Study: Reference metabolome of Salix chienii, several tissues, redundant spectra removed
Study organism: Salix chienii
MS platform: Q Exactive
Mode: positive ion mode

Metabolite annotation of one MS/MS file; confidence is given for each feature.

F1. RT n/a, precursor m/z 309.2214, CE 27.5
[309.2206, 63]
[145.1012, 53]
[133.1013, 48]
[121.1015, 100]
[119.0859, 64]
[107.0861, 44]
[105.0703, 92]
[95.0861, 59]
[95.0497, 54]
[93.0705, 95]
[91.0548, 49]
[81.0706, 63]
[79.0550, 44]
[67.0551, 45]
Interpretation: The ion is C22H29O+. (p = 0.97).
Fragment ions: 67.0551 C5H7+; 79.0550 C6H7+; 81.0706 C6H9+; 91.0548 C7H7+; 93.0705 C7H9+; 95.0497 C6H7O+; 95.0861 C7H11+; 105.0703 C8H9+; 107.0861 C8H11+; 119.0859 C9H11+; 121.1015 C9H13+; 133.1013 C10H13+; 145.1012 C11H13+; 309.2206 precursor

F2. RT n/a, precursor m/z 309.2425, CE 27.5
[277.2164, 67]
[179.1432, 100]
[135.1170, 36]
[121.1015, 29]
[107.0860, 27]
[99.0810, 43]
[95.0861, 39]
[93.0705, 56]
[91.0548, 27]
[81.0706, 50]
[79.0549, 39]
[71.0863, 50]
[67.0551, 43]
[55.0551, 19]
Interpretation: The ion is C19H33O3+. Class: Fatty Acyls. (p = 1.00).
Fragment ions: 55.0551 C4H7+; 67.0551 C5H7+; 71.0863 C5H11+; 79.0549 C6H7+; 81.0706 C6H9+; 91.0548 C7H7+; 93.0705 C7H9+; 95.0861 C7H11+; 99.0810 C6H11O+; 107.0860 C8H11+; 121.1015 C9H13+; 135.1170 C10H15+; 179.1432 C12H19O+; 277.2164 C18H29O2+ (CH4O lost)

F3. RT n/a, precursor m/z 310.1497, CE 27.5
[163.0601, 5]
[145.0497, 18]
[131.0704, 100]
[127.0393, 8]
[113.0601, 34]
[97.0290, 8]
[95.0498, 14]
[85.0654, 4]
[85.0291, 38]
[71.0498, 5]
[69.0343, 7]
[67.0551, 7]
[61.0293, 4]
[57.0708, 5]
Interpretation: Likely formula C12H20O8 ([M+NH4]+, ion C12H24NO8+). (p = 0.99).
Fragment ions: 57.0708 C4H9+; 67.0551 C5H7+; 69.0343 C4H5O+; 71.0498 C4H7O+; 85.0291 C4H5O2+; 85.0654 C5H9O+; 95.0498 C6H7O+; 97.0290 C5H5O2+; 113.0601 C6H9O2+; 127.0393 C6H7O3+; 131.0704 C6H11O3+; 145.0497 C6H9O4+; 163.0601 C6H11O5+

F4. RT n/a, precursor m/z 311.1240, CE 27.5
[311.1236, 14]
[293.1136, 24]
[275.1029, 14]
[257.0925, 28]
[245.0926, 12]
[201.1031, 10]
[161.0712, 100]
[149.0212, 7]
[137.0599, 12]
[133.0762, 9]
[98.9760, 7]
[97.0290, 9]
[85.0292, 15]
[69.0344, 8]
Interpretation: Likely formula C14H18N2O6 ([M+H]+, ion C14H19N2O6+). (p = 0.93).
Fragment ions: 69.0344 C4H5O+; 85.0292 C4H5O2+; 97.0290 C5H5O2+; 133.0762 C8H9N2+; 137.0599 C8H9O2+; 161.0712 C9H9N2O+; 201.1031 C12H13N2O+; 245.0926 C13H13N2O3+ (CH6O3 lost); 257.0925 C14H13N2O3+ (3 H2O lost); 275.1029 C14H15N2O4+ (2 H2O lost); 293.1136 C14H17N2O5+ (H2O lost); 311.1236 precursor

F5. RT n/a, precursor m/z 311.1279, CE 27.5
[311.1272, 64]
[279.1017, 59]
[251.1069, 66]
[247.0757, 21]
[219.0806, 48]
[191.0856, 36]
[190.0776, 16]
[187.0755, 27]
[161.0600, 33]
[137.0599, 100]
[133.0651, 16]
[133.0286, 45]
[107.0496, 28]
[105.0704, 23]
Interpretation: The ion is C19H19O4+. (p = 1.00).
Fragment ions: 105.0704 C8H9+; 107.0496 C7H7O+; 133.0286 C8H5O2+; 133.0651 C9H9O+; 137.0599 C8H9O2+; 161.0600 C10H9O2+; 187.0755 C12H11O2+; 190.0776 C15H10+•; 191.0856 C15H11+; 219.0806 C16H11O+ (C3H8O3 lost); 247.0757 C17H11O2+ (C2H8O2 lost); 251.1069 C17H15O2+ (C2H4O2 lost); 279.1017 C18H15O3+ (CH4O lost); 311.1272 precursor

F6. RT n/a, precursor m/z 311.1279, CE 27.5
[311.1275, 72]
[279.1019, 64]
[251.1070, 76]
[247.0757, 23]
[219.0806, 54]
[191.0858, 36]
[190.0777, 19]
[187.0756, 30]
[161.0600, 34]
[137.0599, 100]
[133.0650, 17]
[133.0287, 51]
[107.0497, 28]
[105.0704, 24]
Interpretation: The ion is C19H19O4+. (p = 0.99).
Fragment ions: 105.0704 C8H9+; 107.0497 C7H7O+; 133.0287 C8H5O2+; 133.0650 C9H9O+; 137.0599 C8H9O2+; 161.0600 C10H9O2+; 187.0756 C12H11O2+; 190.0777 C15H10+•; 191.0858 C15H11+; 219.0806 C16H11O+ (C3H8O3 lost); 247.0757 C17H11O2+ (C2H8O2 lost); 251.1070 C17H15O2+ (C2H4O2 lost); 279.1019 C18H15O3+ (CH4O lost); 311.1275 precursor

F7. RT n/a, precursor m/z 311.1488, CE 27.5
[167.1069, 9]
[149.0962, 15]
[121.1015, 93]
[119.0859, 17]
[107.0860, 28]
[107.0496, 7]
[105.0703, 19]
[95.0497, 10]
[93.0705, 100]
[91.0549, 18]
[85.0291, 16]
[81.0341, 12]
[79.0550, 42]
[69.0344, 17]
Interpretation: The ion is C16H23O6+. (p = 0.99).
Fragment ions: 69.0344 C4H5O+; 79.0550 C6H7+; 81.0341 C5H5O+; 85.0291 C4H5O2+; 91.0549 C7H7+; 93.0705 C7H9+; 95.0497 C6H7O+; 105.0703 C8H9+; 107.0496 C7H7O+; 107.0860 C8H11+; 119.0859 C9H11+; 121.1015 C9H13+; 149.0962 C10H13O+; 167.1069 C10H15O2+

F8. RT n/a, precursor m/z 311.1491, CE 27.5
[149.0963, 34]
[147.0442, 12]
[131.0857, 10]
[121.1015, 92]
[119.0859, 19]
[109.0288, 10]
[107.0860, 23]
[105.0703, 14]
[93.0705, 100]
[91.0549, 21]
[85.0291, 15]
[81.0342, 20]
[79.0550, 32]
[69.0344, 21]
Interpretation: The ion is C16H23O6+. (p = 0.99).
Fragment ions: 69.0344 C4H5O+; 79.0550 C6H7+; 81.0342 C5H5O+; 85.0291 C4H5O2+; 91.0549 C7H7+; 93.0705 C7H9+; 105.0703 C8H9+; 107.0860 C8H11+; 109.0288 C6H5O2+; 119.0859 C9H11+; 121.1015 C9H13+; 131.0857 C10H11+; 147.0442 C9H7O2+; 149.0963 C10H13O+

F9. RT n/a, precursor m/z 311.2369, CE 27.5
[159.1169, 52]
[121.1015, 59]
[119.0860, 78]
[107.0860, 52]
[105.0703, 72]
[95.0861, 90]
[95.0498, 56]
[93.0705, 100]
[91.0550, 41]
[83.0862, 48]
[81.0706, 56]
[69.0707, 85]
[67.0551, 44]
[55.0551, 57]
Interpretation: The ion is C22H31O+. (p = 0.99).
Structure candidates, most likely first: 0.07 Desogestrel, C#CC1(O)CCC2C3CCC4=CCCCC4C3C(=C)CC21CC as [M+H]+; 0.07 CC(C=CC=C(C)C1=CC2=C(C)CCCC2(C)CCC1)=CC=O as [M+H]+; 0.06 CC(C=CC=C(C)C1=CC2=C(CCC1)CCCC2(C)C)=CC=O as [M+H]+; 0.04 CC12Cc3cocc3CC1CCC1C2CCC2(C)C1CCC2(C)O as [M+H-H2O]+; 0.76 not listed
Fragment ions: 55.0551 C4H7+; 67.0551 C5H7+; 69.0707 C5H9+; 81.0706 C6H9+; 83.0862 C6H11+; 91.0550 C7H7+; 93.0705 C7H9+; 95.0498 C6H7O+; 95.0861 C7H11+; 105.0703 C8H9+; 107.0860 C8H11+; 119.0860 C9H11+; 121.1015 C9H13+; 159.1169 C12H15+

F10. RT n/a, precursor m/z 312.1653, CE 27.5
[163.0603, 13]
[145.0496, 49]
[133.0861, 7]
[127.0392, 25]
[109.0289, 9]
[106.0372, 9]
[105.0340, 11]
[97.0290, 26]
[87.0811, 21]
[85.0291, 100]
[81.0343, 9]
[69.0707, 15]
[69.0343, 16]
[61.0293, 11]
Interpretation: Likely formula C12H22O8 ([M+NH4]+, ion C12H26NO8+). (p = 0.96).
Fragment ions: 61.0293 C2H5O2+; 69.0343 C4H5O+; 69.0707 C5H9+; 81.0343 C5H5O+; 85.0291 C4H5O2+; 87.0811 C5H11O+; 97.0290 C5H5O2+; 105.0340 C7H5O+; 109.0289 C6H5O2+; 127.0392 C6H7O3+; 133.0861 C6H13O3+; 145.0496 C6H9O4+; 163.0603 C6H11O5+

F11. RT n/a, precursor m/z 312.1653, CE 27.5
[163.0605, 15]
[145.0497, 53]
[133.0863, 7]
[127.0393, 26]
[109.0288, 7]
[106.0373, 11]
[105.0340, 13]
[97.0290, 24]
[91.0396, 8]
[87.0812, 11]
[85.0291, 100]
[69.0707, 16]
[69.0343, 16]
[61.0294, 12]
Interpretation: Likely formula C12H22O8 ([M+NH4]+, ion C12H26NO8+). (p = 0.96).
Fragment ions: 61.0294 C2H5O2+; 69.0343 C4H5O+; 69.0707 C5H9+; 85.0291 C4H5O2+; 87.0812 C5H11O+; 91.0396 C3H7O3+; 97.0290 C5H5O2+; 105.0340 C7H5O+; 109.0288 C6H5O2+; 127.0393 C6H7O3+; 133.0863 C6H13O3+; 145.0497 C6H9O4+; 163.0605 C6H11O5+

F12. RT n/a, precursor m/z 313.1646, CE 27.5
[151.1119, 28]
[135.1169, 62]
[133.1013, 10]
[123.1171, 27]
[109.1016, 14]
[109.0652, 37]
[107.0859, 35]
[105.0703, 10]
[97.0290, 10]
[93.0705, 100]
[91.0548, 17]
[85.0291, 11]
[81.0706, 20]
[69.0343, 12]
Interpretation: The ion is C16H25O6+. (p = 0.91).
Fragment ions: 69.0343 C4H5O+; 81.0706 C6H9+; 85.0291 C4H5O2+; 91.0548 C7H7+; 93.0705 C7H9+; 97.0290 C5H5O2+; 105.0703 C8H9+; 107.0859 C8H11+; 109.0652 C7H9O+; 109.1016 C8H13+; 123.1171 C9H15+; 133.1013 C10H13+; 135.1169 C10H15+; 151.1119 C10H15O+

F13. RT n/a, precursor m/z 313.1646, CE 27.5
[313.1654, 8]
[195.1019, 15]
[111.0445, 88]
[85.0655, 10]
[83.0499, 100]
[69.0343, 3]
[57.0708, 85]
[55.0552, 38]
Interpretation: The ion is C16H25O6+. (p = 0.99).
Fragment ions: 55.0552 C4H7+; 57.0708 C4H9+; 83.0499 C5H7O+; 85.0655 C5H9O+; 111.0445 C6H7O2+; 195.1019 C11H15O3+; 313.1654 precursor

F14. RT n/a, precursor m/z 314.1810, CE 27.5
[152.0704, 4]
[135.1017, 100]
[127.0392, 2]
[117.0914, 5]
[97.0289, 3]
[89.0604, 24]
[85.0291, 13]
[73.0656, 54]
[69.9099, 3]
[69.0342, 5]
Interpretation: Likely formula C12H24O8 ([M+NH4]+, ion C12H28NO8+). Class: Organooxygen compounds. (p = 0.99).
Structure candidates for C12H24O8 [M+NH4]+, most likely first: 0.18 CCOCCOCCOC1OC(CO)C(O)C(O)C1O (in silico); 0.82 not listed
Fragment ions: 69.0342 C4H5O+; 73.0656 C4H9O+; 85.0291 C4H5O2+; 89.0604 C4H9O2+; 117.0914 C6H13O2+; 135.1017 C6H15O3+; 152.0704 C8H10NO2+

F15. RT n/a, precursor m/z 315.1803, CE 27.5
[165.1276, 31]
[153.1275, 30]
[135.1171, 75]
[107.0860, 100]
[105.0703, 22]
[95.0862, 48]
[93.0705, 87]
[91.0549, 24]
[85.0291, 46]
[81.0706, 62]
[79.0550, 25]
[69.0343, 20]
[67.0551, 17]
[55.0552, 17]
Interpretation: The ion is C16H27O6+. (p = 0.99).
Fragment ions: 55.0552 C4H7+; 67.0551 C5H7+; 69.0343 C4H5O+; 79.0550 C6H7+; 81.0706 C6H9+; 85.0291 C4H5O2+; 91.0549 C7H7+; 93.0705 C7H9+; 95.0862 C7H11+; 105.0703 C8H9+; 107.0860 C8H11+; 135.1171 C10H15+; 153.1275 C10H17O+; 165.1276 C11H17O+

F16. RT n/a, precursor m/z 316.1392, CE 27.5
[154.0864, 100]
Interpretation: Likely formula C14H21NO7 ([M+H]+, ion C14H22NO7+). (p = 0.91).
Fragment ions: 154.0864 C8H12NO2+

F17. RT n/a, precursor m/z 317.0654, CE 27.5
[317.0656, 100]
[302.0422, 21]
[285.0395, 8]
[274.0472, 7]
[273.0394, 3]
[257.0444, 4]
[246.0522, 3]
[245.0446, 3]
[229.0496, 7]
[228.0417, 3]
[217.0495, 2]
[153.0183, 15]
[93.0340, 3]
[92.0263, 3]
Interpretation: The ion is C16H13O7+. Class: Flavonoids. (p = 1.00).
Fragment ions: 92.0263 C6H4O+•; 93.0340 C6H5O+; 153.0183 C7H5O4+; 217.0495 C12H9O4+; 228.0417 C13H8O4+•; 229.0496 C13H9O4+ (C3H4O3 lost); 245.0446 C13H9O5+ (C3H4O2 lost); 246.0522 C13H10O5+•; 257.0444 C14H9O5+ (C2H4O2 lost); 273.0394 C14H9O6+ (C2H4O lost); 274.0472 C14H10O6+•; 285.0395 C15H9O6+ (CH4O lost); 302.0422 C15H10O7+•; 317.0656 precursor

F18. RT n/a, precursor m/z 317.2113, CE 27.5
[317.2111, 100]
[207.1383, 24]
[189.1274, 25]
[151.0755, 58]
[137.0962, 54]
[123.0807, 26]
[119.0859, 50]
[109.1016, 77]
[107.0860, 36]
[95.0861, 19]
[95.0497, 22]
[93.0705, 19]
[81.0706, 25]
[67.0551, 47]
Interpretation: Likely formula C20H28O3 ([M+H]+, ion C20H29O3+). (p = 0.78).
Structure candidates for C20H28O3 [M+H]+, most likely first: 0.18 hydroxyretinoate, CC(C=CC1=C(C)C(O)CCC1(C)C)=CC=CC(C)=CC(=O)O; 0.07 CC(C=CC1=C(C)C(=O)C(O)CC1(C)C)=CC=CC(C)=CCO; 0.05 CC(C=CC=C(C)C=CC(=O)C1(C)CC(O)CC1(C)C)=CC=O; 0.03 CC(C=CC=C(C)C=CC12OC1(C)CC(O)CC2(C)C)=CC=O (in silico); 0.67 not listed
Fragment ions: 67.0551 C5H7+; 81.0706 C6H9+; 93.0705 C7H9+; 95.0497 C6H7O+; 95.0861 C7H11+; 107.0860 C8H11+; 109.1016 C8H13+; 119.0859 C9H11+; 123.0807 C8H11O+; 137.0962 C9H13O+; 151.0755 C9H11O2+; 189.1274 C13H17O+; 207.1383 C13H19O2+; 317.2111 precursor

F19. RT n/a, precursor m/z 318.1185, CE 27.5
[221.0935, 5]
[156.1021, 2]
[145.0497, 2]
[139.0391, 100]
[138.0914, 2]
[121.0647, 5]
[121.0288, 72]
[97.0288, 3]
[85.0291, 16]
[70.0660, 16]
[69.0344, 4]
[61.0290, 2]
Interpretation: The ion is C13H20NO8+. Class: Organooxygen compounds. (p = 1.00).
Fragment ions: 85.0291 C4H5O2+; 121.0288 C7H5O2+; 121.0647 C8H9O+; 139.0391 C7H7O3+

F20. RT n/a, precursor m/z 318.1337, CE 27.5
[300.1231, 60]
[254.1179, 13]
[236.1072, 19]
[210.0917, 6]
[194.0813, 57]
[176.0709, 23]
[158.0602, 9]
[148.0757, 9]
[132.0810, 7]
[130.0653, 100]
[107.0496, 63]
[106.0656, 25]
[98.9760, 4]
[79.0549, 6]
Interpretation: The ion is C17H20NO5+. (p = 0.96).
Fragment ions: 79.0549 C6H7+; 106.0656 C7H8N+; 107.0496 C7H7O+; 130.0653 C9H8N+; 132.0810 C9H10N+; 148.0757 C9H10NO+; 158.0602 C10H8NO+; 176.0709 C10H10NO2+; 194.0813 C10H12NO3+; 210.0917 C14H12NO+; 236.1072 C16H14NO+ (CH6O4 lost); 254.1179 C16H16NO2+ (CH2O2 + H2O lost); 300.1231 C17H18NO4+ (H2O lost)
